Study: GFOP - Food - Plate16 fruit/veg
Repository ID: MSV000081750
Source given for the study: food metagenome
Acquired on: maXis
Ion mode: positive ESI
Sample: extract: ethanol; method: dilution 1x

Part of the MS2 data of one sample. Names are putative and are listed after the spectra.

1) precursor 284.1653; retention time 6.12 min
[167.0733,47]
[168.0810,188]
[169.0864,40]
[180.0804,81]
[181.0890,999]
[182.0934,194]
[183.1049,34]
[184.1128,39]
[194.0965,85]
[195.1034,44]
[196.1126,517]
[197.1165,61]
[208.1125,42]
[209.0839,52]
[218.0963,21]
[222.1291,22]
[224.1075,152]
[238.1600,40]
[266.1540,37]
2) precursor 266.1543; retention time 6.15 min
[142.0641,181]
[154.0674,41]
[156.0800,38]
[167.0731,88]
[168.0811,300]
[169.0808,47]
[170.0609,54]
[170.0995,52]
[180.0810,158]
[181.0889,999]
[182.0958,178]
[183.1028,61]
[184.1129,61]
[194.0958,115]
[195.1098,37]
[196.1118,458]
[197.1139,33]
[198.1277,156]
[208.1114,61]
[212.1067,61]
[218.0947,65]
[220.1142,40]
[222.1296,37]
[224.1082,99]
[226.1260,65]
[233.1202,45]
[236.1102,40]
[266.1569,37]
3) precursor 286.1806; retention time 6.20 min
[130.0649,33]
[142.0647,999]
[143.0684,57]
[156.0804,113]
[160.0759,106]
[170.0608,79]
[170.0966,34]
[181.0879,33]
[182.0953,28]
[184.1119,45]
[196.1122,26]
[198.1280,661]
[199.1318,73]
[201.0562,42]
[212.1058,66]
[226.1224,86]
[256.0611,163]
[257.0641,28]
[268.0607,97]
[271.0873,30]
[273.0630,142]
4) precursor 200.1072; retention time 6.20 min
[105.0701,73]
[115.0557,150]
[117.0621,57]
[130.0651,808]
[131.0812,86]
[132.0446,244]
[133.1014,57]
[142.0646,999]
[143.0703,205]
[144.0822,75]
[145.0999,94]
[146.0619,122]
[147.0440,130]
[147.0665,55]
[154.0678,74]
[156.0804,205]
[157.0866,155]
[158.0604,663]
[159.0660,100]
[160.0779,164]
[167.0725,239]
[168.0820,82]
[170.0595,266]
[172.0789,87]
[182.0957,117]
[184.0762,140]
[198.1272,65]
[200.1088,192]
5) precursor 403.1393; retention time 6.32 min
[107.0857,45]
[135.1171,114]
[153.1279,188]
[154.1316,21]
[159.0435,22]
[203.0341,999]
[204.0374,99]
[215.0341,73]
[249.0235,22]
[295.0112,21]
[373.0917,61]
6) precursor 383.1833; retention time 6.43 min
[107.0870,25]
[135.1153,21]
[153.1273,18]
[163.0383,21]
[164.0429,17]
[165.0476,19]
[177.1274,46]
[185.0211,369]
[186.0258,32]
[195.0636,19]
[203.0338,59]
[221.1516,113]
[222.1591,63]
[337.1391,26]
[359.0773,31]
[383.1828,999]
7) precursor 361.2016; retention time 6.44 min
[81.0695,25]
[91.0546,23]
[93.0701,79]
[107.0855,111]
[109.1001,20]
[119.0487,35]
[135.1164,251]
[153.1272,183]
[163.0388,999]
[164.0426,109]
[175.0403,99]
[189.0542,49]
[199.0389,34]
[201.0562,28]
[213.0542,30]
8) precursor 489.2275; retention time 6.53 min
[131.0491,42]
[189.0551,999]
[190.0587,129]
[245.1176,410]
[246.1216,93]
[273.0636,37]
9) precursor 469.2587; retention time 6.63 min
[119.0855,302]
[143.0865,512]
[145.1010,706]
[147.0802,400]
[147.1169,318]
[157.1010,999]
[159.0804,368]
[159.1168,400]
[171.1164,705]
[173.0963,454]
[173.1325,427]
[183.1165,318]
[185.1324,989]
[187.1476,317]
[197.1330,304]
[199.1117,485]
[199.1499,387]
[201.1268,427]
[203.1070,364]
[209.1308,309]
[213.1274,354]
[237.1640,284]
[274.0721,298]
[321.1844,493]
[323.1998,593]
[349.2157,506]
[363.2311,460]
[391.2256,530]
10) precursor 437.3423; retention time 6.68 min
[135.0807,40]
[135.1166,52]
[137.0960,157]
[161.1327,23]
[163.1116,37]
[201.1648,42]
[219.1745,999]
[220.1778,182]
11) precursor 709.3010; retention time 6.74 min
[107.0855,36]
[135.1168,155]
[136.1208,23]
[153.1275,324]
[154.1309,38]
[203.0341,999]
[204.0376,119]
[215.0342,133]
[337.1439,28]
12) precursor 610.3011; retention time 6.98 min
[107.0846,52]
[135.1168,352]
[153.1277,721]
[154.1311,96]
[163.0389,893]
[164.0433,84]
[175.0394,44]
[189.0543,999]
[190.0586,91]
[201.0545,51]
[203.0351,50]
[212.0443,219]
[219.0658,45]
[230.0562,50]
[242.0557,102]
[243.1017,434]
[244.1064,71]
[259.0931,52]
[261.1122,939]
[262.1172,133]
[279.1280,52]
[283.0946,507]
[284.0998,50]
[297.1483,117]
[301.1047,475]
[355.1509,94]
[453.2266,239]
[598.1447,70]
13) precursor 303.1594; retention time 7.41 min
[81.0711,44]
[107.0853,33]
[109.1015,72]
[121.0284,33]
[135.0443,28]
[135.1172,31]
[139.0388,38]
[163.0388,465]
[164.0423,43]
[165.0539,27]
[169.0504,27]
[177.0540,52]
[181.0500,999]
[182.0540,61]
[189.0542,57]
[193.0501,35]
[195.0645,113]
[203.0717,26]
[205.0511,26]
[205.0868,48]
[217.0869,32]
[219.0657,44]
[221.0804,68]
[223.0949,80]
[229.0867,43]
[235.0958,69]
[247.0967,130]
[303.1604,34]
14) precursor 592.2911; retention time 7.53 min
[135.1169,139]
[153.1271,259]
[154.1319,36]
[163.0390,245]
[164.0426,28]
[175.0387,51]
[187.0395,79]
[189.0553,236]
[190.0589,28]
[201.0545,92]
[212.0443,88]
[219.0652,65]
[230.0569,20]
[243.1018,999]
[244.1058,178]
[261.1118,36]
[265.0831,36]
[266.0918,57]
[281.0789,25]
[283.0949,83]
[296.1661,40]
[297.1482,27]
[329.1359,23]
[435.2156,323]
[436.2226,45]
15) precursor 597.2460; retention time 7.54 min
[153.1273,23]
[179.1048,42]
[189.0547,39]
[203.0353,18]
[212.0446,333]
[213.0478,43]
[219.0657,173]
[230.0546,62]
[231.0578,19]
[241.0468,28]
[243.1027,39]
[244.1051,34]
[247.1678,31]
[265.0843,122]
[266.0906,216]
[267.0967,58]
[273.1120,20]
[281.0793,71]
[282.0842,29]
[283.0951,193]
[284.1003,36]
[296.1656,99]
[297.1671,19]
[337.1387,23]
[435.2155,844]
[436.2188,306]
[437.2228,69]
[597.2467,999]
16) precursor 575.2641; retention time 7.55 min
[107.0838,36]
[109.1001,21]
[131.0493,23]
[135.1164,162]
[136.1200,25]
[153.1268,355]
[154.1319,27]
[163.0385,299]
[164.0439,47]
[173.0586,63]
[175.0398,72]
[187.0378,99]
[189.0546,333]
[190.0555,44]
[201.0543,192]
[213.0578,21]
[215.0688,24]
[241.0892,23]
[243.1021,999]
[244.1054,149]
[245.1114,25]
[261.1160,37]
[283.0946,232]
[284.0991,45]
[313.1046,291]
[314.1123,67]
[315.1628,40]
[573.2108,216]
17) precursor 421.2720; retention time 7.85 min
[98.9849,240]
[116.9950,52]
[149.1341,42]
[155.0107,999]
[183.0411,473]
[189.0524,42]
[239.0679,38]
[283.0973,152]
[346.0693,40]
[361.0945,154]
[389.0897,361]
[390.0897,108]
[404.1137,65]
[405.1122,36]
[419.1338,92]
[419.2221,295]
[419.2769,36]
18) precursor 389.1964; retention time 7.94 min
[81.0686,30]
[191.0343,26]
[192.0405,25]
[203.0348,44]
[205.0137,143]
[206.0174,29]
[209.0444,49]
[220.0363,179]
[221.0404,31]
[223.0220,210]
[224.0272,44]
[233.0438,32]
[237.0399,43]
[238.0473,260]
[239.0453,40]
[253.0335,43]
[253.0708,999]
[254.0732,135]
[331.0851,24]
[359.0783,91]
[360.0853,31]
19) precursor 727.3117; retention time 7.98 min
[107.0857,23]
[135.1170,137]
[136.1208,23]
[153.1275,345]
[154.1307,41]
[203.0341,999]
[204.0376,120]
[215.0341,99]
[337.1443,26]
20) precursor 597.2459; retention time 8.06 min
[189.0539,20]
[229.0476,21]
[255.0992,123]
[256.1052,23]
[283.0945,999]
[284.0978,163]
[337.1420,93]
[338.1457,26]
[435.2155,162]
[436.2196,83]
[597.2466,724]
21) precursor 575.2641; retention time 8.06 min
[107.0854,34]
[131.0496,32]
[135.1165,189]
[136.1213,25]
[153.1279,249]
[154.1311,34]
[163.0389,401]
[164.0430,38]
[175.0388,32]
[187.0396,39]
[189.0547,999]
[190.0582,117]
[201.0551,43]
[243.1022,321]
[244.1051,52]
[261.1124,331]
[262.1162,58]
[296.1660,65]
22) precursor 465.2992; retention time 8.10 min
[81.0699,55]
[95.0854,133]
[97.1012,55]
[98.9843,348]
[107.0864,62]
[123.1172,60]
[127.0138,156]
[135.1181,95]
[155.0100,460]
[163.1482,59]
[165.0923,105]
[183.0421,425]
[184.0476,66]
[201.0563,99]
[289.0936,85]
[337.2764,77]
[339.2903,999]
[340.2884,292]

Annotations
1 (284.1653): Likely formula C18H21NO2 ([M+H]+, ion C18H22NO2+). Estimated probability 0.88.
2 (266.1543): The ion is C18H20NO+.
3 (286.1806): Likely formula C18H23NO2 ([M+H]+, ion C18H24NO2+).
4 (200.1072): Fragments: 170.0595 C11H8NO+, 158.0604 C10H8NO+, 156.0804 C11H10N+, 142.0646 C10H8N+, 132.0446 C8H6NO+, 130.0651 C9H8N+. The ion is C13H14NO+. Estimated probability 0.99.
Candidates for C13H13NO [M+H]+, with the chance of each: 0.14 3-(3'-Methyl-2'-butenylidene)-2-indolinone, CC(C)=CC=C1C(=O)Nc2ccccc21; 0.08 7,7-dimethyl-1H-pyrano[2,3-g]indole, CC1(C)C=Cc2c(ccc3cc[nH]c23)O1; 0.08 2-(3-methylbut-2-enylidene)-1H-indol-3-one, CC(C)=CC=C1Nc2ccccc2C1=O; 0.70 something else
5 (403.1393): Likely formula C21H22O8 ([M+H]+, ion C21H23O8+).
Candidates for C21H22O8 [M+H]+, with the chance of each: 0.15 Nobiletin, COc1ccc(-c2cc(=O)c3c(OC)c(OC)c(OC)c(OC)c3o2)cc1OC; 0.13 COc1ccc(OC)c(-c2cc(=O)c3c(OC)c(OC)c(OC)c(OC)c3o2)c1; 0.04 2-(2,6-dimethoxyphenyl)-5,6,7,8-tetramethoxychromen-4-one, COc1cccc(OC)c1-c1cc(=O)c2c(OC)c(OC)c(OC)c(OC)c2o1; 0.03 3-Methoxytangeretin, COc1ccc(-c2oc3c(OC)c(OC)c(OC)c(OC)c3c(=O)c2OC)cc1; 0.65 something else
6 (383.1833): Likely formula C21H28O5 ([M+Na]+, ion C21H28NaO5+). Class: Coumarins and derivatives.
Candidates for C21H28O5 [M+Na]+, with the chance of each: 0.45 7'-O-Ethylmarmi, CCOC(C)(C)C(O)CCC(C)=CCOc1ccc2ccc(=O)oc2c1; 0.03 CCOC(CCC(C)=CCOc1ccc2ccc(=O)oc2c1)C(C)(C)O (in silico); 0.52 something else
7 (361.2016): Likely formula C21H28O5 ([M+H]+, ion C21H29O5+).
Candidates for C21H28O5 [M+H]+, with the chance of each: 0.50 7'-O-Ethylmarmi, CCOC(C)(C)C(O)CCC(C)=CCOc1ccc2ccc(=O)oc2c1; 0.03 CCOC(CCC(C)=CCOc1ccc2ccc(=O)oc2c1)C(C)(C)O (in silico); 0.47 something else
8 (489.2275): The ion is C30H33O6+.
Candidates for C15H16O3 [2M+H]+, with the chance of each: 0.30 Osthole, COc1ccc2ccc(=O)oc2c1CC=C(C)C; 0.04 7-methoxy-8-(3-methylbut-1-en-2-yl)chromen-2-one, C=C(c1c(OC)ccc2ccc(=O)oc12)C(C)C; 0.03 C=CC(C)(C)c1c(OC)ccc2ccc(=O)oc12 (in silico); 0.63 something else
9 (469.2587): The ion is C28H37O6+. Estimated probability 0.94.
10 (437.3423): The ion is C30H45O2+.
11 (709.3010): Fragments: 203.0341 C11H7O4+, 153.1275 C10H17O+, 135.1168 C10H15+. The ion is C42H45O10+. Estimated probability 0.97.
Candidates, with the chance of each: 0.25 Epoxybergamottin, CC(=CCOc1c2ccoc2cc2oc(=O)ccc12)CCC1OC1(C)C as [2M+H]+; 0.13 Lansiumarin C, C=C(C)C(O)CCC(C)=CCOc1c2occc2cc2ccc(=O)oc12 as [2M+H]+; 0.10 C=C(C)C(CCC(C)=CCOc1c2ccoc2cc2oc(=O)ccc12)OC(C)(C)C(O)CCC(C)=CCOc1c2ccoc2cc2oc(=O)ccc12 as [M+H]+; 0.06 CC(=CCOc1c2c(cc3occc13)OC1(C=C2)OC(CCC(C)=CCOc2c3ccoc3cc3oc(=O)ccc23)C(C)(C)O1)CCC1OC1(C)C as [M+H]+; 0.06 CC(=CCOc1c2occc2cc2ccc(=O)oc12)CCC1OC1(C)C as [2M+H]+; 0.40 something else
12 (610.3011): Likely formula C34H40O9 ([M+NH4]+, ion C34H44NO9+). Another ion of the same compound would help confirm this. Estimated probability 0.91.
13 (303.1594): Likely formula C18H22O4 ([M+H]+, ion C18H23O4+).
Candidates for C18H22O4 [M+H]+, with the chance of each: 0.11 CC(=O)c1c(O)cc2c(c1O)C=CC(C)(CCC=C(C)C)O2; 0.07 CC(=O)c1c(O)cc(O)c2c1OC(C)(CCC=C(C)C)C=C2; 0.06 C=C(C)C1CCC(C)=CC1c1c(O)cc(O)c(C(C)=O)c1O; 0.76 something else
14 (592.2911): Likely formula C34H38O8 ([M+NH4]+, ion C34H42NO8+). Another ion of the same compound would help confirm this. Estimated probability 0.91.
15 (597.2460): Likely formula C34H38O8 ([M+Na]+, ion C34H38NaO8+).
16 (575.2641): Likely formula C34H38O8 ([M+H]+, ion C34H39O8+). Another ion of the same compound would help confirm this. Estimated probability 0.91.
17 (421.2720): The ion is C21H42O6P+. Another ion of the same compound would help confirm this. Estimated probability 0.95.
18 (389.1964): Likely formula C22H28O6 ([M+H]+, ion C22H29O6+). Estimated probability 0.95.
19 (727.3117): The ion is C42H47O11+. Class: Coumarins and derivatives. Estimated probability 0.93.
20 (597.2459): Likely formula C34H38O8 ([M+Na]+, ion C34H38NaO8+). Estimated probability 0.98.
21 (575.2641): The ion is C34H39O8+. Another ion of the same compound would help confirm this.
22 (465.2992): Likely formula C23H45O7P ([M+H]+, ion C23H46O7P+). Class: Glycerophospholipids. Estimated probability 0.95.
Candidates for C23H45O7P [M+H]+, with the chance of each: 0.48 CCCCCCCCC=CCCCCCCCC(=O)OCC(O)COP(=O)(O)OCC; 0.19 CCCCCCCCC=CCCCCCCCC(=O)OCC(O)COP(=O)(OC)OC; 0.33 something else
